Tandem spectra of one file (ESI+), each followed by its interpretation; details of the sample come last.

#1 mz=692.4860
692.4869 156 C36H71NO9P+ precursor
185.0775 35
184.0736 999
125.0002 90 C2H6O4P+
86.0971 148 C5H12N+
60.0817 28
Annotation?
Ion formula C36H71NO9P+; adduct and structure open. It comes off at 208 s.

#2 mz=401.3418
401.3418 999 C27H45O2+ precursor
383.3315 75 C27H43O+
365.3204 44 C27H41+
175.1117 63 C12H15O+
163.1118 23 C11H15O+
159.1170 52 C12H15+
157.1013 42 C12H13+
149.1325 24 C11H17+
147.1167 39 C11H15+
145.1013 38 C11H13+
135.1171 38 C10H15+
133.1015 29 C10H13+
123.1172 36 C9H15+
121.1016 33 C9H13+
119.0862 22 C9H11+
109.1017 77 C8H13+
107.0860 51 C8H11+
105.0704 26 C8H9+
97.1020 31
95.0861 162 C7H11+
93.0705 48 C7H9+
83.0863 49 C6H11+
81.0706 148 C6H9+
79.0549 24
71.0863 27
69.0707 58 C5H9+
67.0551 35 C5H7+
59.0613 31
What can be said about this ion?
[M+H]+ of 7-Oxocholesterol (C27H44O2); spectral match. CC(C)CCCC(C)C1CCC2C3C(=O)C=C4CC(O)CCC4(C)C3CCC12C. It comes off at 214 s.

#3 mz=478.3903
462.3649 26
461.3634 94 C29H49O4+
411.3276 34
237.1850 73 C15H25O2+
223.1695 131 C14H23O2+
205.1590 139 C14H21O+
187.1484 60 C14H19+
181.0497 30
167.1066 26
163.1483 131 C12H19+
149.0964 64 C10H13O+
145.1017 28
135.0808 51 C9H11O+
131.0861 38
121.1016 46 C9H13+
119.0859 32
109.1016 28
107.0861 82 C8H11+
95.0862 51 C7H11+
93.0705 119 C7H9+
91.0549 27
89.1160 35
88.1128 999 C5H14N+
81.0706 72 C6H9+
79.0550 42 C6H7+
69.0707 29
67.0551 46 C5H7+
59.0612 26
Annotation?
Tentative composition C29H52NO4+. It comes off at 236 s.

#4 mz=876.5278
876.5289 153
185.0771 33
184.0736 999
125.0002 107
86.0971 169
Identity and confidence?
No annotation. It comes off at 253 s.

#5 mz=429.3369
429.3345 265 C28H45O3+ precursor
368.3386 50
361.0197 136
338.3425 104
221.1164 45
207.1021 115 C12H15O3+
193.0868 43 C11H13O3+
191.0704 42 C11H11O3+
184.0738 50
181.0866 34
168.0738 41
167.0705 999 C9H11O3+
165.0914 103 C10H13O2+
165.0553 103 C9H9O3+
151.0755 156 C9H11O2+
111.1172 52 C8H15+
109.1019 37
97.1018 160 C7H13+
95.0862 144 C7H11+
91.9363 48
85.0656 46 C5H9O+
83.0863 187 C6H11+
81.0706 111 C6H9+
71.0863 82 C5H11+
69.0707 520 C5H9+
59.0612 53
57.0707 132 C4H9+
55.0551 79 C4H7+
Identity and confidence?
Ion formula C28H45O3+; adduct and structure open. It comes off at 274 s.

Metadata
Species: Homo sapiens
Material: plasma
Extract: chloroform/methanol (2:1)
Data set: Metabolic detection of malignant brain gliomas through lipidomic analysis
Tags: Malignant brain gliomas, Lipidomics
Accession: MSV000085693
